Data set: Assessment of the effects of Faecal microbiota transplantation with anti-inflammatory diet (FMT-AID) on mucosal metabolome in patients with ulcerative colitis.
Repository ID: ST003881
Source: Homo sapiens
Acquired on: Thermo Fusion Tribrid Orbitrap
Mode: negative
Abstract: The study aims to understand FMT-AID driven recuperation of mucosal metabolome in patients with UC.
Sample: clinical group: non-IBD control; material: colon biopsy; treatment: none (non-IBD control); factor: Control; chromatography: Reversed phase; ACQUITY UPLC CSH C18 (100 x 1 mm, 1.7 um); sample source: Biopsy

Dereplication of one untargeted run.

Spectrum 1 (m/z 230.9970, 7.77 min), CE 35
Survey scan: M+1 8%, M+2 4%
[79.9570 22]
[92.0264 315] [C6H4O-•]
[96.9598 25]
[110.9754 24]
[136.0163 174] [C7H4O3-•]
[140.9603 35]
[151.0397 999] [C8H7O3- (loss of SO3)]
[156.9553 44]
[184.9499 60]
[230.9963 70] [C8H7O6S- precursor]
-> Ion C8H7O6S-, likely [M-H]- of C8H8O6S; structure open. Confidence 0.99.
Structure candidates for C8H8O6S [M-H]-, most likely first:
- methyl-4-hydroxybenzoate O-sulfate, COC(=O)c1ccc(OS(=O)(=O)O)cc1 0.27
- Vanillin-4-sulfate, COc1cc(C=O)ccc1OS(=O)(=O)O 0.04
- COC(=O)c1cccc(OS(=O)(=O)O)c1 (in silico) 0.04
- something else 0.65

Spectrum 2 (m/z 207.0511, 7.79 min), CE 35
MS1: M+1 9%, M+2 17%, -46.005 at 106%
[59.0136 289] [C2H3O2-]
[73.0292 999] [C3H5O2-]
[73.9458 175]
[75.0030 201]
[75.0085 512] [C2H3O3-]
[85.9200 135]
[96.9321 156]
[101.0240 262] [C4H5O3-]
[101.9405 220]
[118.9923 145]
[135.0296 680] [C4H7O5- (loss of C3H4O2)]
[142.0744 125]
[161.0449 252] [C6H9O5- (loss of CH2O2)]
[162.9830 198]
-> Composition C7H11O7-; not identified further. Confidence 1.00.

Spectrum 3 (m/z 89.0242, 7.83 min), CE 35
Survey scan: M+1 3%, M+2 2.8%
[61.0518 8]
[71.0136 36] [C3H3O2- (loss of H2O)]
[78.9595 9]
[87.0085 16]
[89.0241 999] [C3H5O3- precursor]
-> Ion C3H5O3-, likely [M-H]- of C3H6O3; structure open. Confidence 0.95.
Structure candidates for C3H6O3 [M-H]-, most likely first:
- Lactic acid, CC(O)C(=O)O 0.07
- Dihydroxyacetone, O=C(CO)CO 0.07
- 1-hydroperoxyprop-2-en-1-ol, C=CC(O)OO 0.03
- something else 0.83

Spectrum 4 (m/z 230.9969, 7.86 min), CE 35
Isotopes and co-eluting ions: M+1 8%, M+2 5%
[79.9570 24]
[92.0264 281] [C6H4O-•]
[96.9597 25]
[110.9753 28]
[136.0162 188] [C7H4O3-•]
[140.9601 28]
[151.0397 999] [C8H7O3- (loss of SO3)]
[156.9552 48]
[184.9501 46]
[230.9967 58] [C8H7O6S- precursor]
-> Ion C8H7O6S-, likely [M-H]- of C8H8O6S; structure open. Confidence 0.99.
Structure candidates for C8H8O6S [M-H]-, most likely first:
- methyl-4-hydroxybenzoate O-sulfate, COC(=O)c1ccc(OS(=O)(=O)O)cc1 0.27
- Vanillin-4-sulfate, COc1cc(C=O)ccc1OS(=O)(=O)O 0.04
- COC(=O)c1cccc(OS(=O)(=O)O)c1 (in silico) 0.04
- something else 0.65

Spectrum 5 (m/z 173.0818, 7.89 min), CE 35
[79.9571 111]
[83.0500 36]
[83.9305 33]
[85.9460 27]
[93.0342 999] [C6H5O- (loss of C2H8O3)]
[111.0814 177] [C7H11O- (loss of CH2O3)]
[173.0816 46] [C8H13O4- precursor]
-> Composition C8H13O4-; not identified further. Confidence 0.99.
Structure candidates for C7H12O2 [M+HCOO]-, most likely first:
- 3-Hexenyl formate, CCC=CCCOC=O 0.14
- something else 0.86

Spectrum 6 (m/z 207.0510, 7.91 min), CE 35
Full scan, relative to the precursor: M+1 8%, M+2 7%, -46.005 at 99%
[59.0135 494] [C2H3O2-]
[73.0291 999] [C3H5O2-]
[75.0031 235]
[75.0085 569] [C2H3O3-]
[85.0292 198] [C4H5O2-]
[101.0241 328] [C4H5O3-]
[118.9926 265]
[135.0296 334] [C4H7O5- (loss of C3H4O2)]
[149.9727 248]
[149.9809 344]
[149.9887 430]
[149.9968 267]
[150.0043 241]
[161.0454 549] [C6H9O5- (loss of CH2O2)]
-> Composition C7H11O7-; not identified further. Confidence 1.00.

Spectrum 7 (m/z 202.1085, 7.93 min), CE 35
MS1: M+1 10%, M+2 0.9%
[61.9881 698]
[123.8846 184]
[124.9086 198]
[130.0871 483] [C6H12NO2- (loss of C3H4O2)]
[158.1184 242] [C8H16NO2- (loss of CO2)]
[170.9989 371]
[202.1084 999] [C9H16NO4- precursor]
-> Composition C9H16NO4-; not identified further. Likely class: Carboxylic acids and derivatives. Confidence 1.00.

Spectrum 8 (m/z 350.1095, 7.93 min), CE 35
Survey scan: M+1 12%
[73.0101 50]
[87.0085 999] [C3H3O3-]
[98.0610 98] [C5H8NO-]
[170.0455 112] [C7H8NO4-]
-> Ion C13H20NO10-, likely [M-H]- of C13H21NO10; structure open. Likely class: Organooxygen compounds. Confidence 0.96.
Structure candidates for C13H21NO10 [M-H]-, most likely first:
- N-Acetyl-9-O-acetylneuraminic acid, CC(=O)NC1C(O)CC(O)(C(=O)O)OC1C(O)C(O)COC(C)=O 0.47
- 7-O-Acetyl-N-acetylneuraminic acid, CC(=O)NC1C(O)CC(O)(C(=O)O)OC1C(OC(C)=O)C(O)CO 0.10
- CC(=O)NC(C(O)CC(=O)C(=O)O)C(O)C(O)C(O)COC(C)=O 0.05
- CC(=O)NC1C(O)CC(O)(C(=O)O)OC1C(O)C(CO)OC(C)=O 0.04
- CC(=O)NC1C(OC(C)=O)CC(O)(C(=O)O)OC1C(O)C(O)CO 0.03
- something else 0.31
